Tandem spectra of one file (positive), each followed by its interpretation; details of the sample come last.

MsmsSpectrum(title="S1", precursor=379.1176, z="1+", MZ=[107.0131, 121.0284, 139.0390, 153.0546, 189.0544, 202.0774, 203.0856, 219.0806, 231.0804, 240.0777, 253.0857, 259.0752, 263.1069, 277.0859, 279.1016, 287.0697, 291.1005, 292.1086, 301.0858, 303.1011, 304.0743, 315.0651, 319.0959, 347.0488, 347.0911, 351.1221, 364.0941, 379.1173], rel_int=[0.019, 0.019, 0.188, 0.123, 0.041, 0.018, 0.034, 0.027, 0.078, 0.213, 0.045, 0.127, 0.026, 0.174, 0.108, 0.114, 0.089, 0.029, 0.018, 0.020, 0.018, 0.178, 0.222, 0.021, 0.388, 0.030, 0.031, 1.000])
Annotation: Composition C22H19O6+; not identified further. (p = 0.92). Retention time: 5.4 min.
Fragment ions: 379.1173: precursor | 351.1221: C21H19O5+ (CO lost) | 347.0911: C21H15O5+ (CH4O lost) | 319.0959: C20H15O4+ (C2H4O2 lost) | 315.0651: C20H11O4+ (C2H8O2 lost) | 303.1011: C20H15O3+ (C2H4O3 lost) | 301.0858: C20H13O3+ (C2H6O3 lost) | 287.0697: C19H11O3+ (C3H8O3 lost) | 279.1016: C18H15O3+ | 277.0859: C18H13O3+ | 263.1069: C18H15O2+ | 259.0752: C18H11O2+ | 253.0857: C16H13O3+ | 240.0777: C15H12O3+• | 231.0804: C17H11O+ | 219.0806: C16H11O+ | 203.0856: C16H11+ | 189.0544: C11H9O3+ | 153.0546: C8H9O3+ | 139.0390: C7H7O3+ | 121.0284: C7H5O2+

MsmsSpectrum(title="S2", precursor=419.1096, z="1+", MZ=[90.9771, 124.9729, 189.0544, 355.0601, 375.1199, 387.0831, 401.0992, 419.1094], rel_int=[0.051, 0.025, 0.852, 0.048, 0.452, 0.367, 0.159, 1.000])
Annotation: Likely formula C22H20O7 ([M+Na]+, ion C22H20NaO7+). (p = 0.93). Retention time: 5.4 min.
Fragment ions: 419.1094: precursor | 401.0992: C22H18NaO6+ (H2O lost) | 387.0831: C21H16NaO6+ (CH4O lost) | 375.1199: C21H20NaO5+ (CO2 lost) | 189.0544: C11H9O3+

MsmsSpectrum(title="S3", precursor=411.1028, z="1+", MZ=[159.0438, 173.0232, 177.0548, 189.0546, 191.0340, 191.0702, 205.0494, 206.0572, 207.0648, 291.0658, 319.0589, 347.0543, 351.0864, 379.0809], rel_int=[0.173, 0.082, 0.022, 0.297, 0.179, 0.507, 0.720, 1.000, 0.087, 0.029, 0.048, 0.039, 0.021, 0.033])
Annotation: Not annotated. Retention time: 5.4 min.

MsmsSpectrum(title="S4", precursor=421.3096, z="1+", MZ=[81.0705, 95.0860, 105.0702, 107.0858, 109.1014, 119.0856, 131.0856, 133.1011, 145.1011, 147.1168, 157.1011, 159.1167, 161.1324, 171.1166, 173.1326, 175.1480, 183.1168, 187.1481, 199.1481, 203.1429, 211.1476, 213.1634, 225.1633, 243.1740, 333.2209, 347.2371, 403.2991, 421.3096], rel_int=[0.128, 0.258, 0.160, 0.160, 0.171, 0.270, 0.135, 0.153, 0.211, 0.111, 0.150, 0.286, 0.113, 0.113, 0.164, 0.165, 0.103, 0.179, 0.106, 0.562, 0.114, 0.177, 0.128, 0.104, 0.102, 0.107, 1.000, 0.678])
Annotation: Composition C29H41O2+; not identified further. (p = 0.99). Retention time: 5.5 min.
Fragment ions: 421.3096: precursor | 403.2991: C29H39O+ (H2O lost) | 347.2371: C25H31O+ (C4H10O lost) | 333.2209: C24H29O+ (C5H12O lost) | 243.1740: C17H23O+ | 225.1633: C17H21+ | 213.1634: C16H21+ | 211.1476: C16H19+ | 203.1429: C14H19O+ | 199.1481: C15H19+ | 187.1481: C14H19+ | 183.1168: C14H15+ | 175.1480: C13H19+ | 173.1326: C13H17+ | 171.1166: C13H15+ | 161.1324: C12H17+ | 159.1167: C12H15+ | 157.1011: C12H13+ | 147.1168: C11H15+ | 145.1011: C11H13+ | 133.1011: C10H13+ | 131.0856: C10H11+ | 119.0856: C9H11+ | 109.1014: C8H13+ | 107.0858: C8H11+ | 105.0702: C8H9+ | 95.0860: C7H11+ | 81.0705: C6H9+

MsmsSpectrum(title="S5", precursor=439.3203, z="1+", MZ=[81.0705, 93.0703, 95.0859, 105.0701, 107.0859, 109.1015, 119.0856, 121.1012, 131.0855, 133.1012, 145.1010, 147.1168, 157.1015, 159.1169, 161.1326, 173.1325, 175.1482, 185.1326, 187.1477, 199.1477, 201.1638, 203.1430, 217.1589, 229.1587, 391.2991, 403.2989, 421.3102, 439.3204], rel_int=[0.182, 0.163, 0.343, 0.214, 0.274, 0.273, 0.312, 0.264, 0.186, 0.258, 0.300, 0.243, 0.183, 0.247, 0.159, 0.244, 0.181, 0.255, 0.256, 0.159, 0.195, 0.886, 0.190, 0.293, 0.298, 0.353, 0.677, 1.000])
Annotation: Level 3: related to the [M+H-H2O]+ ion of 9-acetyl-17-hydroxy-10,14-dimethyl-20-oxahexacyclo[11.9.0.0<2,10>.0<4,9>.0<14, 19>.0<19,21>]docosane, CC(=O)C12CCCCC1CC1C3CC4OC45CC(O)CCC5(C)C3CCC12C, with +C4H6O (+70.0419 Da). That gives C29H43O3+. The formula is firmer than the structure. Retention time: 5.5 min.
Fragment ions: 439.3204: precursor | 421.3102: C29H41O2+ (H2O lost) | 403.2989: C29H39O+ (2 H2O lost) | 229.1587: C16H21O+ | 217.1589: C15H21O+ | 203.1430: C14H19O+ | 201.1638: C15H21+ | 199.1477: C15H19+ | 187.1477: C14H19+ | 185.1326: C14H17+ | 175.1482: C13H19+ | 173.1325: C13H17+ | 161.1326: C12H17+ | 159.1169: C12H15+ | 157.1015: C12H13+ | 147.1168: C11H15+ | 145.1010: C11H13+ | 133.1012: C10H13+ | 131.0855: C10H11+ | 121.1012: C9H13+ | 119.0856: C9H11+ | 109.1015: C8H13+ | 107.0859: C8H11+ | 105.0701: C8H9+ | 95.0859: C7H11+ | 93.0703: C7H9+ | 81.0705: C6H9+

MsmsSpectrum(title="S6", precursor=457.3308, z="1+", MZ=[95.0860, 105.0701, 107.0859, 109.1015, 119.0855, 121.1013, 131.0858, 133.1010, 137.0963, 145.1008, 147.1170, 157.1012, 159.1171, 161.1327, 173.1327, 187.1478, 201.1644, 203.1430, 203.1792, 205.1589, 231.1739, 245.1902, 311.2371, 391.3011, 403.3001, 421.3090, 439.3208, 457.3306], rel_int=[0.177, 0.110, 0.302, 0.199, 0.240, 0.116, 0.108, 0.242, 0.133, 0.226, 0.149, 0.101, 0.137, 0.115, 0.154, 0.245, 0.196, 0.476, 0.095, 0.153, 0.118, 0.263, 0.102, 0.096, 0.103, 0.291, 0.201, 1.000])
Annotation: Composition C29H45O4+; not identified further. (p = 1.00). Retention time: 5.5 min.
Fragment ions: 457.3306: precursor | 439.3208: C29H43O3+ (H2O lost) | 403.3001: C29H39O+ (3 H2O lost) | 391.3011: C28H39O+ (CH6O3 lost) | 311.2371: C22H31O+ | 245.1902: C17H25O+ | 231.1739: C16H23O+ | 205.1589: C14H21O+ | 203.1792: C15H23+ | 203.1430: C14H19O+ | 201.1644: C15H21+ | 187.1478: C14H19+ | 173.1327: C13H17+ | 161.1327: C12H17+ | 159.1171: C12H15+ | 157.1012: C12H13+ | 147.1170: C11H15+ | 145.1008: C11H13+ | 137.0963: C9H13O+ | 133.1010: C10H13+ | 131.0858: C10H11+ | 121.1013: C9H13+ | 119.0855: C9H11+ | 109.1015: C8H13+ | 107.0859: C8H11+ | 105.0701: C8H9+ | 95.0860: C7H11+

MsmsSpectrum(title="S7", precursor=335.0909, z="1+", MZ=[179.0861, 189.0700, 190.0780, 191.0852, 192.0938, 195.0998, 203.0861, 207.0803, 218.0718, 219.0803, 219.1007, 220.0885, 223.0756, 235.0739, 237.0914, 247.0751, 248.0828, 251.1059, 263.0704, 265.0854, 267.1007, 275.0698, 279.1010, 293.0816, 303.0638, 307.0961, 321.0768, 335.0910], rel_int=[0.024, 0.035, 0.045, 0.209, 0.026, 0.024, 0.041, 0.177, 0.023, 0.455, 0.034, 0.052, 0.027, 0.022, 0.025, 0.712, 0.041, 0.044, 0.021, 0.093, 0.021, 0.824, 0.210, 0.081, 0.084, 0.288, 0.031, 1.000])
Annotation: Composition C20H15O5+; not identified further. (p = 1.00). Retention time: 5.5 min.
Fragment ions: 335.0910: precursor | 307.0961: C19H15O4+ (CO lost) | 293.0816: C18H13O4+ (C2H2O lost) | 279.1010: C18H15O3+ (C2O2 lost) | 275.0698: C18H11O3+ (C2H4O2 lost) | 265.0854: C17H13O3+ (C3H2O2 lost) | 251.1059: C17H15O2+ (C3O3 lost) | 247.0751: C17H11O2+ (C3H4O3 lost) | 219.0803: C16H11O+ | 207.0803: C15H11O+ | 203.0861: C16H11+ | 191.0852: C15H11+ | 189.0700: C15H9+

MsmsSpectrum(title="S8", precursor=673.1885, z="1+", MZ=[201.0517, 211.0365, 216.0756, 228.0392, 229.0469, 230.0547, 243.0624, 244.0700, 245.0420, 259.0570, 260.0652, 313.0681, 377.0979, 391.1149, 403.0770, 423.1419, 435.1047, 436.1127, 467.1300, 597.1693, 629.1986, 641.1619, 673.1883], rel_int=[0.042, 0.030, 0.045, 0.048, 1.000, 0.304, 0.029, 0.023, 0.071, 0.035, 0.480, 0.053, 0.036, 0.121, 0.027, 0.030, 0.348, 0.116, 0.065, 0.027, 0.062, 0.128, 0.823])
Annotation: Likely formula C34H34O13 ([M+Na]+, ion C34H34NaO13+). Class: Benzene and substituted derivatives. (p = 0.93). Retention time: 5.6 min.
Fragment ions: 673.1883: precursor | 641.1619: C33H30NaO12+ (CH4O lost) | 629.1986: C33H34NaO11+ (CO2 lost) | 436.1127: C22H21NaO8+• | 435.1047: C22H20NaO8+ | 391.1149: C21H20NaO6+ | 313.0681: C15H14NaO6+ | 260.0652: C12H13NaO5+• | 245.0420: C11H10NaO5+ | 230.0547: C11H11NaO4+• | 229.0469: C11H10NaO4+ | 201.0517: C10H10NaO3+

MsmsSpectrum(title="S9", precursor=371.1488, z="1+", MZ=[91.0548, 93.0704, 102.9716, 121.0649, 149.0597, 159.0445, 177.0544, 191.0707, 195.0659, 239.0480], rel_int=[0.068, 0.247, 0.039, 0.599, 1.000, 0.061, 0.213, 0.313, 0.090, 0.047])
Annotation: Composition C21H23O6+; not identified further. (p = 0.97). Retention time: 5.7 min.
Fragment ions: 195.0659: C10H11O4+ | 191.0707: C11H11O3+ | 177.0544: C10H9O3+ | 159.0445: C10H7O2+ | 149.0597: C9H9O2+ | 121.0649: C8H9O+ | 93.0704: C7H9+ | 91.0548: C7H7+

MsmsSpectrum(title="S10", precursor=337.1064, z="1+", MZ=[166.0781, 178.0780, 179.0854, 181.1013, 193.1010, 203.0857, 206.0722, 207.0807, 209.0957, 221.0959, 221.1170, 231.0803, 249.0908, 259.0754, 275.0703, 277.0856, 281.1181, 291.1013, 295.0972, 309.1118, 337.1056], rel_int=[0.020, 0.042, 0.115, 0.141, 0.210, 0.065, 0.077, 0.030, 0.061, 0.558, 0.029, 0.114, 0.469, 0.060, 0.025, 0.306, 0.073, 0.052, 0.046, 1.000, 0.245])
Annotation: Ion formula probably C20H17O5+. (p = 0.66). Retention time: 5.7 min.
Fragment ions: 337.1056: precursor | 309.1118: C19H17O4+ (CO lost) | 295.0972: C18H15O4+ (C2H2O lost) | 291.1013: C19H15O3+ (CH2O2 lost) | 281.1181: C18H17O3+ (C2O2 lost) | 277.0856: C18H13O3+ (C2H4O2 lost) | 259.0754: C18H11O2+ (C2H6O3 lost) | 249.0908: C17H13O2+ (C3H4O3 lost) | 231.0803: C17H11O+ | 221.0959: C16H13O+ | 209.0957: C15H13O+ | 203.0857: C16H11+ | 193.1010: C15H13+ | 181.1013: C14H13+ | 179.0854: C14H11+

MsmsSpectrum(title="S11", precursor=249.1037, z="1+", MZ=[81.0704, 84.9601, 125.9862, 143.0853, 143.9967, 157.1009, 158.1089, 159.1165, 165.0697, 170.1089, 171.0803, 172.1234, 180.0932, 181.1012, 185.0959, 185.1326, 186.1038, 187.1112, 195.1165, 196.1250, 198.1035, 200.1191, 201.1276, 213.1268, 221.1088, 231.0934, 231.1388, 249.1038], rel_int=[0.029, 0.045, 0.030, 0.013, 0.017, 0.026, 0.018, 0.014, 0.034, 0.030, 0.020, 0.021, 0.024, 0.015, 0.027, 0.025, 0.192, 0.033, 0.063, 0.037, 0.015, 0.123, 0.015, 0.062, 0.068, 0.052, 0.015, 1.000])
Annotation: Ion formula probably C15H18ClO+. (p = 0.70). Retention time: 5.9 min.
Fragment ions: 249.1038: precursor | 231.0934: C15H16Cl+ (H2O lost) | 221.1088: C14H18Cl+ (CO lost) | 213.1268: C15H17O+ (HCl lost) | 201.1276: C14H17O+ (CHCl lost) | 200.1191: C14H16O+• | 196.1250: C15H16+• | 195.1165: C15H15+ (H3ClO lost) | 187.1112: C13H15O+ (C2H3Cl lost) | 186.1038: C13H14O+• | 185.1326: C14H17+ (CHClO lost) | 185.0959: C13H13O+ (C2H5Cl lost) | 181.1012: C14H13+ (CH5ClO lost) | 171.0803: C12H11O+ (C3H7Cl lost) | 170.1089: C13H14+• | 159.1165: C12H15+ (C3H3ClO lost) | 157.1009: C12H13+ (C3H5ClO lost) | 143.0853: C11H11+ | 125.9862: C6H3ClO+• | 81.0704: C6H9+

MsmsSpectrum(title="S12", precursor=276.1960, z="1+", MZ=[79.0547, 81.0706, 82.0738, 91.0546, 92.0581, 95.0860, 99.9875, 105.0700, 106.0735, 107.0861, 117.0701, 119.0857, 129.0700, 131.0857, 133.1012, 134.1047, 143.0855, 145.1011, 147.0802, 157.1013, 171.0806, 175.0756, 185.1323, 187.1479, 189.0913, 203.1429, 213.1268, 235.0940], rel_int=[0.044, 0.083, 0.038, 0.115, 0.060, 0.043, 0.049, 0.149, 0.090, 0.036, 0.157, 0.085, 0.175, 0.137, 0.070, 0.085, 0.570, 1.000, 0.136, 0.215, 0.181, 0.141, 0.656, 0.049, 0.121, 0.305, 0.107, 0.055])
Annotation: Composition C17H26NO2+; not identified further. (p = 0.99). Retention time: 6.0 min.
Fragment ions: 213.1268: C15H17O+ (C2H9NO lost) | 203.1429: C14H19O+ (C3H7NO lost) | 189.0913: C12H13O2+ (C5H13N lost) | 187.1479: C14H19+ (C3H7NO2 lost) | 185.1323: C14H17+ (C3H9NO2 lost) | 175.0756: C11H11O2+ | 157.1013: C12H13+ | 147.0802: C10H11O+ | 145.1011: C11H13+ | 143.0855: C11H11+ | 133.1012: C10H13+ | 131.0857: C10H11+ | 129.0700: C10H9+ | 119.0857: C9H11+ | 117.0701: C9H9+ | 105.0700: C8H9+ | 95.0860: C7H11+ | 91.0546: C7H7+ | 81.0706: C6H9+ | 79.0547: C6H7+

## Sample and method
Organism: Stachytarpheta cayennensis
Acquired on: Q Exactive
Method: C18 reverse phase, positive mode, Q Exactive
Material: plant
Latitude and longitude as deposited: 21.62 N, 158.02 W
Extract: methanol-water (4:1)
Study: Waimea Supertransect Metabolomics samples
